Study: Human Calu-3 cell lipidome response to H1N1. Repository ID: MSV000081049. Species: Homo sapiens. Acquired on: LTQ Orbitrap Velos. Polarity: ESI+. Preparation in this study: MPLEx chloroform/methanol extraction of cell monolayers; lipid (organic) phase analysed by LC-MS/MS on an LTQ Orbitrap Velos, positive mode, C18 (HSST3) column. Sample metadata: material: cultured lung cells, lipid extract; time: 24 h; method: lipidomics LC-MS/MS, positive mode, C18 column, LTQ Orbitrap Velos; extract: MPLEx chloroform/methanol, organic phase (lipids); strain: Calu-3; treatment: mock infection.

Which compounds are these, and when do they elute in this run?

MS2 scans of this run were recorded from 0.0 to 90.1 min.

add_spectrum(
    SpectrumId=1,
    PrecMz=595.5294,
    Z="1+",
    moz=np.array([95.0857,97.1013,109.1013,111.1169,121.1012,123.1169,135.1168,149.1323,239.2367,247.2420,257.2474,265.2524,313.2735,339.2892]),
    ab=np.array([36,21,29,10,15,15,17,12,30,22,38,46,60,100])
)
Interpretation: Fragment formulas: 339.2892 C21H39O3+, 313.2735 C19H37O3+. Ion C37H71O5+, likely [M+H]+ of C37H70O5; structure open. Confidence 1.00. Retention time: 59.88 min.

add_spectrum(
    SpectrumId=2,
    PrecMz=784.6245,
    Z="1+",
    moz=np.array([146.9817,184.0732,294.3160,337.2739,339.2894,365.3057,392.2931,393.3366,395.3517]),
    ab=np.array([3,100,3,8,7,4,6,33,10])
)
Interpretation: Peaks explained: 395.3517 C25H47O3+, 393.3366 C25H45O3+, 365.3057 C23H41O3+, 339.2894 C21H39O3+, 337.2739 C21H37O3+, 184.0732 C5H15NO4P+. Ion formula C45H87NO7P+; adduct and structure open. Class: Glycerophospholipids. Confidence 0.97. Retention time: 63.23 min.

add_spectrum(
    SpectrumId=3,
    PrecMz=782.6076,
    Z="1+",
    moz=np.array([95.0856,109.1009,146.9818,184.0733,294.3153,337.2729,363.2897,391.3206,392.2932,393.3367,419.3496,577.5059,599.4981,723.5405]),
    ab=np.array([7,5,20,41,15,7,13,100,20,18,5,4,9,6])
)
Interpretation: Main product ions: 391.3206 C25H43O3+, 184.0733 C5H15NO4P+. Ion formula C45H85NO7P+; adduct and structure open. Class: Glycerophospholipids. Confidence 0.97. Retention time: 60.98 min.

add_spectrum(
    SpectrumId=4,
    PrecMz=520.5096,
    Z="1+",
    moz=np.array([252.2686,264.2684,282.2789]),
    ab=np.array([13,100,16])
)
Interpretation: Peaks explained: 282.2789 C18H36NO+, 264.2684 C18H34N+, 252.2686 C17H34N+. Ion formula C34H66NO2+; adduct and structure open. Confidence 1.00. Retention time: 48.03 min.

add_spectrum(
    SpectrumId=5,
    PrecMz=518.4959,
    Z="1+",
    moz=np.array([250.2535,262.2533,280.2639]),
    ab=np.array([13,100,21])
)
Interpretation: Fragment formulas: 280.2639 C18H34NO+, 262.2533 C18H32N+, 250.2535 C17H32N+. Ion C34H64NO2+, likely [M+H-H2O]+ of C34H65NO3; structure open. Class: Sphingolipids. Confidence 0.98. Retention time: 51.08 min.

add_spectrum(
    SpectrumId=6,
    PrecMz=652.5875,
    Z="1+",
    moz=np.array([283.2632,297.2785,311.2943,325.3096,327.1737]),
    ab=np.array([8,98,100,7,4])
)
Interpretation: Peaks explained: 311.2943 C20H39O2+, 297.2785 C19H37O2+. Formula C40H74O5 ([M+NH4]+), rings plus double bonds: 4. No structure assigned. Retention time: 61.42 min.

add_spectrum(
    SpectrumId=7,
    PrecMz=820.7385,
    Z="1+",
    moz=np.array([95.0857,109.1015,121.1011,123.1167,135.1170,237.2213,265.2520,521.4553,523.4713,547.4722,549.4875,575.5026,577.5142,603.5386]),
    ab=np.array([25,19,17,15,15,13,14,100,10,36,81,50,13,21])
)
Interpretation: Main product ions: 575.5026 C37H67O4+, 549.4875 C35H65O4+, 547.4722 C35H63O4+, 521.4553 C33H61O4+, 109.1015 C8H13+, 95.0857 C7H11+. triacylglycerol; TG 48:2; C51H94O6; [M+NH4]+. Retention time: 69.06 min.

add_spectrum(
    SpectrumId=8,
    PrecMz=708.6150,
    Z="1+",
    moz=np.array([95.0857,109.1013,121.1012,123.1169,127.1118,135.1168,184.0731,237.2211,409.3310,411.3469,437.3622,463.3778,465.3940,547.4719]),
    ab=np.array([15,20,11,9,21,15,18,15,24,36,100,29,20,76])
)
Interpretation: Assigned ions: 547.4719 C35H63O4+, 463.3778 C29H51O4+, 437.3622 C27H49O4+, 411.3469 C25H47O4+, 409.3310 C25H45O4+, 127.1118 C8H15O+. Lipid: TG 40:2 (C43H78O6, [M+NH4]+). Sum composition; the individual chains are not resolved. Retention time: 63.99 min.

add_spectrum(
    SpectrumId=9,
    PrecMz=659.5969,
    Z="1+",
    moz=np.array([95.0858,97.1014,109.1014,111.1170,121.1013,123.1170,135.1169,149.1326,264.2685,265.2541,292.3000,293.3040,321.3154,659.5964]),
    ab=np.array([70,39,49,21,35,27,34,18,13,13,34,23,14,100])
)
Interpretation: Main product ions: 121.1013 C9H13+, 109.1014 C8H13+, 97.1014 C7H13+, 95.0858 C7H11+. Tentative composition C43H79O4+. Retention time: 64.48 min.

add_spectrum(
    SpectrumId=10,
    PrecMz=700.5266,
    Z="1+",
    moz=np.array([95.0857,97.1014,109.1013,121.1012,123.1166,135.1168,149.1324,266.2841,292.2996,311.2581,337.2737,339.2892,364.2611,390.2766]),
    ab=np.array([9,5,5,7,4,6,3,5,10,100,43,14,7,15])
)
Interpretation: Main product ions: 390.2766 C20H41NO4P+, 339.2892 C21H39O3+, 337.2737 C21H37O3+, 311.2581 C19H35O3+. Ion C39H75NO7P+, likely [M+H]+ of C39H74NO7P; structure open. Class: Glycerophospholipids. Confidence 0.97. Retention time: 53.91 min.

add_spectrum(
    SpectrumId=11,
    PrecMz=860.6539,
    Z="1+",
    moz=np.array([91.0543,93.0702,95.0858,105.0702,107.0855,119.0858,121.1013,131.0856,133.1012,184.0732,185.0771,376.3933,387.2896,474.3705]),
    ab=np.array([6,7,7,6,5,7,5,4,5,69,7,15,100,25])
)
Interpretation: Assigned ions: 474.3705 C26H53NO4P+, 387.2896 C25H39O3+, 376.3933 C26H50N+, 184.0732 C5H15NO4P+, 119.0858 C9H11+, 95.0858 C7H11+. Ion formula C51H91NO7P+; adduct and structure open. Confidence 0.93. Retention time: 62.66 min.

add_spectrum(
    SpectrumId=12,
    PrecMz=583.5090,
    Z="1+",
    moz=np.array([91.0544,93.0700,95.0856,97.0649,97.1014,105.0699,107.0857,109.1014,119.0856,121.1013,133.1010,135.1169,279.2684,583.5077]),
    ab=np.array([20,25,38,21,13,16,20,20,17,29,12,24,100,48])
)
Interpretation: Peaks explained: 279.2684 C19H35O+, 95.0856 C7H11+. Tentative composition C39H67O3+. Confidence 0.51. Retention time: 45.98 min.

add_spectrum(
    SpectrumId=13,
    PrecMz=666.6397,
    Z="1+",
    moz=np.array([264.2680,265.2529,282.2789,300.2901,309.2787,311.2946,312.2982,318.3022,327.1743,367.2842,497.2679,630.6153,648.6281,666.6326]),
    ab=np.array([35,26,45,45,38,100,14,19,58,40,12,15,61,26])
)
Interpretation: Fragment formulas: 648.6281 C42H82NO3+, 311.2946 C20H39O2+, 300.2901 C18H38NO2+, 282.2789 C18H36NO+. Ion C42H84NO4+, likely [M+H]+ of C42H83NO4; structure open. Class: Sphingolipids. Confidence 0.98. Retention time: 61.66 min.

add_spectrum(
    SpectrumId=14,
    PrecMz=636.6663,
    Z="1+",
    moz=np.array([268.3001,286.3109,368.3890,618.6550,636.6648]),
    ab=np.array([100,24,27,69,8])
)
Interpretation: Main product ions: 618.6550 C42H84NO+, 268.3001 C18H38N+. Ion C42H86NO2+, likely [M+H]+ of C42H85NO2; structure open. Confidence 1.00. Retention time: 66.27 min.
Ranked candidates for C42H85NO2 [M+H]+: N-[(2S,3R)-3-hydroxyoctadecan-2-yl]tetracosanamide, CCCCCCCCCCCCCCCCCCCCCCCC(=O)NC(C)C(O)CCCCCCCCCCCCCCC (52%); N-(1-hydroxyoctadecan-2-yl)tetracosanamide, CCCCCCCCCCCCCCCCCCCCCCCC(=O)NC(CO)CCCCCCCCCCCCCCCC (5%); not listed (43%)

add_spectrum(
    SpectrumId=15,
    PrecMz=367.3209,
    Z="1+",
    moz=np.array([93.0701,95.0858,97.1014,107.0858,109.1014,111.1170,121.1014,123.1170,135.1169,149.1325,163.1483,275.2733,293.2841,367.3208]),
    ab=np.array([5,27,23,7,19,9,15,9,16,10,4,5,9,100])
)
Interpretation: Peaks explained: 97.1014 C7H13+, 95.0858 C7H11+. [M+H-H2O]+ of MG 20:1, C23H44O4. Confidence 0.96. Retention time: 64.11 min.

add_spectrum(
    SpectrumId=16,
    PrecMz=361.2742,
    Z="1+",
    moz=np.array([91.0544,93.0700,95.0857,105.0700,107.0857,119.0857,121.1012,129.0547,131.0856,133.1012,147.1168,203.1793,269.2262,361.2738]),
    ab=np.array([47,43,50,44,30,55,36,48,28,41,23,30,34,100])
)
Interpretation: Fragment formulas: 129.0547 C6H9O3+, 119.0857 C9H11+, 95.0857 C7H11+. Ion formula C23H37O3+; adduct and structure open. Confidence 1.00. Retention time: 62.39 min.

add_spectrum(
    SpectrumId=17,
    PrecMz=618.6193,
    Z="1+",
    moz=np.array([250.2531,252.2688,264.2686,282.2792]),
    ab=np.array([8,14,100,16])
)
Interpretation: Assigned ions: 282.2792 C18H36NO+, 264.2686 C18H34N+. Lipid: Cer 18:1;O2/23:0 (C41H81NO3, [M+H-H2O]+). Double-bond positions are not determined. Retention time: 63.81 min.

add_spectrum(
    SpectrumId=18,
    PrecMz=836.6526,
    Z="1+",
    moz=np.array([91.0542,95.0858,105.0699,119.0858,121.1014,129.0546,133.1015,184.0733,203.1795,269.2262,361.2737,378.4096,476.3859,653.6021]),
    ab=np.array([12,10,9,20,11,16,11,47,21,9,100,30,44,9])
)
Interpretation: Assigned ions: 361.2737 C23H37O3+, 184.0733 C5H15NO4P+. Ion formula C49H91NO7P+; adduct and structure open. Class: Glycerophospholipids. Confidence 0.98. Retention time: 64.84 min.

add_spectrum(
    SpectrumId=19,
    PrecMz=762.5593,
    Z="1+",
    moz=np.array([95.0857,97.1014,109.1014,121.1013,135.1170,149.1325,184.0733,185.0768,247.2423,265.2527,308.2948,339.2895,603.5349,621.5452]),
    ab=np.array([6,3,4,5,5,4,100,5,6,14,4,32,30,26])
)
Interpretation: Main product ions: 339.2895 C21H39O3+, 184.0733 C5H15NO4P+. Ion formula C41H81NO9P+; adduct and structure open. Class: Glycerophospholipids. Confidence 0.96. Retention time: 43.37 min.

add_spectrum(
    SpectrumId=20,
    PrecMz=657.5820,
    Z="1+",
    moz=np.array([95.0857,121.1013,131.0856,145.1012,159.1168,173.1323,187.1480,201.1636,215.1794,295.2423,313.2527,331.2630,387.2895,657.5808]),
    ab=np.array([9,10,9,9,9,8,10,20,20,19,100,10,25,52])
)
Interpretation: Ion formula C43H77O4+; adduct and structure open. Class: Glycerolipids. Confidence 1.00. Retention time: 62.83 min.

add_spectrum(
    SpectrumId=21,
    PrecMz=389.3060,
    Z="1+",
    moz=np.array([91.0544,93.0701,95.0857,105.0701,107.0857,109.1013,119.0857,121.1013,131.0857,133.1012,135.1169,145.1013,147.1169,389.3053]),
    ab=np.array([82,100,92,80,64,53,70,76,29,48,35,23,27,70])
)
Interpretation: Main product ions: 95.0857 C7H11+, 93.0701 C7H9+, 91.0544 C7H7+. Ion formula C25H41O3+; adduct and structure open. Confidence 1.00. Retention time: 61.74 min.

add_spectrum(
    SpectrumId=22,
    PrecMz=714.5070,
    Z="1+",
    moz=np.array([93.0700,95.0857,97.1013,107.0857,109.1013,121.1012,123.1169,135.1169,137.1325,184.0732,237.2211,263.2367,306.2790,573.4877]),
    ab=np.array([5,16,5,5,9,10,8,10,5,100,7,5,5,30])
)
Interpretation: Main product ions: 573.4877 C37H65O4+, 184.0732 C5H15NO4P+. Ion formula C39H73NO8P+; adduct and structure open. Confidence 0.98. Retention time: 47.95 min.

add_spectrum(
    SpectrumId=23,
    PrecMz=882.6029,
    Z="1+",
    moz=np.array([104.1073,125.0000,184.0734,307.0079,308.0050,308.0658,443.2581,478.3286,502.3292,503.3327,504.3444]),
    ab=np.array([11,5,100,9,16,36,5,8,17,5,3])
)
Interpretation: Assigned ions: 184.0734 C5H15NO4P+, 104.1073 C5H14NO+. Lipid: PC 44:10 (C52H84NO8P, [M+H]+). Sum composition; the individual chains are not resolved. Retention time: 51.44 min.

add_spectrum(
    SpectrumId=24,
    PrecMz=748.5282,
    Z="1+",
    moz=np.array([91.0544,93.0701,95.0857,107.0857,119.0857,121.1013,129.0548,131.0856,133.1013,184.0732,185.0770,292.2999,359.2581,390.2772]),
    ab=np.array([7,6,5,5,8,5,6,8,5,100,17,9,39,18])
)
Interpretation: Fragments: 390.2772 C20H41NO4P+, 359.2581 C23H35O3+, 292.2999 C20H38N+, 184.0732 C5H15NO4P+, 131.0856 C10H11+, 119.0857 C9H11+. Ion formula C43H75NO7P+; adduct and structure open. Class: Glycerophospholipids. Confidence 0.96. Retention time: 51.73 min.

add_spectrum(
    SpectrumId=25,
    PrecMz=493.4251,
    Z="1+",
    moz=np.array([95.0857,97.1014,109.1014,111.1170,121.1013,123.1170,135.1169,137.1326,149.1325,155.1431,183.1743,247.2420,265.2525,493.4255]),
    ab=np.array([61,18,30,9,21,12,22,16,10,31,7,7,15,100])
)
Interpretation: Assigned ions: 155.1431 C10H19O+, 135.1169 C10H15+, 121.1013 C9H13+, 109.1014 C8H13+, 97.1014 C7H13+, 95.0857 C7H11+. Ion formula C31H57O4+; adduct and structure open. Class: Glycerolipids. Confidence 0.98. Retention time: 67.94 min.

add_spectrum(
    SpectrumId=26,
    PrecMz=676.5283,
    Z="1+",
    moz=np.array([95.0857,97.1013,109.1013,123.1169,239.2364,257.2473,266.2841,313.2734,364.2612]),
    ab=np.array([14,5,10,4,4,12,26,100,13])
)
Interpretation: Fragment formulas: 364.2612 C18H39NO4P+, 313.2734 C19H37O3+, 266.2841 C18H36N+, 257.2473 C16H33O2+, 109.1013 C8H13+, 95.0857 C7H11+. Ion C37H75NO7P+, likely [M+H]+ of C37H74NO7P; structure open. Confidence 0.98. Retention time: 56.08 min.

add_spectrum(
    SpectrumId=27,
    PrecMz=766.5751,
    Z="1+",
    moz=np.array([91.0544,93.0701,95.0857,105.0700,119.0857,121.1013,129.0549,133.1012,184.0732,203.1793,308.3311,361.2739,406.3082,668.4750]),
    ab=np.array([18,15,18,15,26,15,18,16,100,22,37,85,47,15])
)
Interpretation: Peaks explained: 406.3082 C21H45NO4P+, 361.2739 C23H37O3+, 308.3311 C21H42N+, 203.1793 C15H23+, 184.0732 C5H15NO4P+, 119.0857 C9H11+. Ion formula C44H81NO7P+; adduct and structure open. Class: Glycerophospholipids. Confidence 1.00. Retention time: 58.30 min.

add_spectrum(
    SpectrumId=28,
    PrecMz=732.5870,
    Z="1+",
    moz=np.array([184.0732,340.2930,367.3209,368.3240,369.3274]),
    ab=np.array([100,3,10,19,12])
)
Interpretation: Fragment formulas: 367.3209 C23H43O3+, 184.0732 C5H15NO4P+. Lipid: PC O-33:1 (C41H82NO7P, [M+H]+). Only the total of carbons and double bonds is known. Retention time: 59.02 min.

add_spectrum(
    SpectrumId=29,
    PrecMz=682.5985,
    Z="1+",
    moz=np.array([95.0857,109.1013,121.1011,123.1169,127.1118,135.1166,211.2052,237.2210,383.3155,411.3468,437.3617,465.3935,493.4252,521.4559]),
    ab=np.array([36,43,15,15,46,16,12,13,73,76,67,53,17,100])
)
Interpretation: Peaks explained: 521.4559 C33H61O4+, 437.3617 C27H49O4+, 411.3468 C25H47O4+, 383.3155 C23H43O4+. [M+NH4]+ of TG 38:1, C41H76O6 (rule-based lipid annotation). Retention time: 63.69 min.
